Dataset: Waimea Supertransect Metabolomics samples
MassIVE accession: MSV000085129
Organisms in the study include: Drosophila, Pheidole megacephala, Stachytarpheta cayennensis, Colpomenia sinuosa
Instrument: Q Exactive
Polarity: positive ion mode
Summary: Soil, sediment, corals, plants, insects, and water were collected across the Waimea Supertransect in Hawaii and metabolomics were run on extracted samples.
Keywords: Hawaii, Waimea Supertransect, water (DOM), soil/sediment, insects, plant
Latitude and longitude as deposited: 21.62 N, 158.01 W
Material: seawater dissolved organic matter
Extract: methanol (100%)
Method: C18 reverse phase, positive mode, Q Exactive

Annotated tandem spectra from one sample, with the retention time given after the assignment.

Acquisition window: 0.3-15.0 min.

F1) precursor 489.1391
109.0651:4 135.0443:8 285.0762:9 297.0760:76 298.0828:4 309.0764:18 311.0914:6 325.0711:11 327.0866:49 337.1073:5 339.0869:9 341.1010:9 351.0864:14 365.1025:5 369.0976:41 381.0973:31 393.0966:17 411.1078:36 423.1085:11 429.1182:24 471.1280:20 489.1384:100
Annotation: Ion formula C24H25O11+; adduct and structure open. It comes off at 4.0 min.
Annotated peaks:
  109.0651 = C7H9O+
  135.0443 = C8H7O2+
  285.0762 = C16H13O5+
  297.0760 = C17H13O5+
  309.0764 = C18H13O5+
  311.0914 = C18H15O5+
  325.0711 = C18H13O6+
  327.0866 = C18H15O6+
  337.1073 = C20H17O5+
  339.0869 = C19H15O6+
  351.0864 = C20H15O6+
  365.1025 = C21H17O6+
  369.0976 = C20H17O7+
  381.0973 = C21H17O7+
  393.0966 = C22H17O7+ (loss of C2H8O4)
  411.1078 = C22H19O8+ (loss of C2H6O3)
  423.1085 = C23H19O8+ (loss of CH6O3)
  429.1182 = C22H21O9+ (loss of C2H4O2)
  471.1280 = C24H23O10+ (loss of H2O)
  489.1384 = C24H25O11+ (precursor)

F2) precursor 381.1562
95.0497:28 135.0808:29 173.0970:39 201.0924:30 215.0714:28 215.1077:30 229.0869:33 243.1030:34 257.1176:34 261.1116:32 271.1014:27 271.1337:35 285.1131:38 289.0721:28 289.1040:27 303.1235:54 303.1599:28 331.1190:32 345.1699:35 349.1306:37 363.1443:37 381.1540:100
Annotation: Ion C19H25O8+, likely [M+H]+ of C19H24O8; structure open. It comes off at 3.9 min.
Annotated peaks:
  95.0497 = C6H7O+
  135.0808 = C9H11O+
  173.0970 = C12H13O+
  201.0924 = C13H13O2+
  215.0714 = C13H11O3+
  215.1077 = C14H15O2+
  229.0869 = C14H13O3+
  243.1030 = C15H15O3+
  257.1176 = C16H17O3+
  271.1337 = C17H19O3+
  285.1131 = C17H17O4+ (loss of C2H8O4)
  303.1235 = C17H19O5+ (loss of C2H6O3)
  303.1599 = C18H23O4+ (loss of CH2O4)
  331.1190 = C18H19O6+ (loss of CH6O2)
  349.1306 = C18H21O7+ (loss of CH4O)
  363.1443 = C19H23O7+ (loss of H2O)
  381.1540 = C19H25O8+ (precursor)

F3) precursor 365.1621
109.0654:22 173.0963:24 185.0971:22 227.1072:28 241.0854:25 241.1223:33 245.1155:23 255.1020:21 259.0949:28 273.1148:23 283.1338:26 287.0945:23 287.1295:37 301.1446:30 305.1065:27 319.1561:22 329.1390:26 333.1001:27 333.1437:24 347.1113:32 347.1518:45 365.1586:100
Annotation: Ion C19H25O7+, likely [M+H]+ of C19H24O7; structure open. It comes off at 3.5 min.
Annotated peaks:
  109.0654 = C7H9O+
  173.0963 = C12H13O+
  185.0971 = C13H13O+
  227.1072 = C15H15O2+
  241.1223 = C16H17O2+
  255.1020 = C16H15O3+
  283.1338 = C18H19O3+ (loss of CH6O4)
  287.1295 = C17H19O4+ (loss of C2H6O3)
  301.1446 = C18H21O4+ (loss of CH2O2 + H2O)
  319.1561 = C18H23O5+ (loss of CH2O2)
  329.1390 = C19H21O5+ (loss of 2 H2O)
  347.1518 = C19H23O6+ (loss of H2O)
  365.1586 = C19H25O7+ (precursor)

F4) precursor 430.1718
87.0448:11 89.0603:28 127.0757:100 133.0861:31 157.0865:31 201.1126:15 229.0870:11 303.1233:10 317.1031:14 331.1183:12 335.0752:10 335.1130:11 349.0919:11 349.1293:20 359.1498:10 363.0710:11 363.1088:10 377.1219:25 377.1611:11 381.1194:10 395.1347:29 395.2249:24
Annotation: Ion C19H28NO10+, likely [M+NH4]+ of C19H24O10; structure open. It comes off at 3.3 min.
Annotated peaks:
  87.0448 = C4H7O2+
  89.0603 = C4H9O2+
  127.0757 = C7H11O2+
  133.0861 = C6H13O3+
  157.0865 = C8H13O3+
  201.1126 = C10H17O4+
  229.0870 = C14H13O3+
  303.1233 = C17H19O5+
  317.1031 = C17H17O6+
  331.1183 = C18H19O6+ (loss of CH9NO4)
  335.1130 = C17H19O7+ (loss of C2H9NO3)
  349.0919 = C17H17O8+ (loss of C2H11NO2)
  349.1293 = C18H21O7+ (loss of CH7NO3)
  363.1088 = C18H19O8+ (loss of CH9NO2)
  381.1194 = C18H21O9+ (loss of CH7NO)
  395.1347 = C19H23O9+ (loss of H2O + NH3)

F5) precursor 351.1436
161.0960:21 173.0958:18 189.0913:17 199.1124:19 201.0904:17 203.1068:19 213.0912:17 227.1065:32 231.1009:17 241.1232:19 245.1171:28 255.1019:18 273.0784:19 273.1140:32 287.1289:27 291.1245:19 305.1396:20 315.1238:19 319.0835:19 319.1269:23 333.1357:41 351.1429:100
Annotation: Ion C18H23O7+, likely [M+H]+ of C18H22O7; structure open. It comes off at 3.6 min.
Annotated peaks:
  161.0960 = C11H13O+
  173.0958 = C12H13O+
  189.0913 = C12H13O2+
  199.1124 = C14H15O+
  203.1068 = C13H15O2+
  213.0912 = C14H13O2+
  227.1065 = C15H15O2+
  241.1232 = C16H17O2+
  245.1171 = C15H17O3+
  255.1019 = C16H15O3+ (loss of C2H8O4)
  273.1140 = C16H17O4+ (loss of C2H6O3)
  287.1289 = C17H19O4+ (loss of CH2O2 + H2O)
  291.1245 = C16H19O5+ (loss of C2H4O2)
  305.1396 = C17H21O5+ (loss of CH2O2)
  315.1238 = C18H19O5+ (loss of 2 H2O)
  333.1357 = C18H21O6+ (loss of H2O)
  351.1429 = C18H23O7+ (precursor)

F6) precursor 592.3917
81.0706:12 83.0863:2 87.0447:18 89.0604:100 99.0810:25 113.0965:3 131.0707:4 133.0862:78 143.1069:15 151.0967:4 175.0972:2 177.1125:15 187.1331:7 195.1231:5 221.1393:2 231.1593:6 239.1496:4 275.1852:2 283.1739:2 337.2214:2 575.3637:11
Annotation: Ion C26H58NO13+, likely [M+NH4]+ of C26H54O13; structure open. It comes off at 3.6 min.
Annotated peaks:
  81.0706 = C6H9+
  87.0447 = C4H7O2+
  89.0604 = C4H9O2+
  99.0810 = C6H11O+
  131.0707 = C6H11O3+
  133.0862 = C6H13O3+
  143.1069 = C8H15O2+
  177.1125 = C8H17O4+
  187.1331 = C10H19O3+
  195.1231 = C8H19O5+
  231.1593 = C12H23O4+
  575.3637 = C26H55O13+ (loss of NH3)
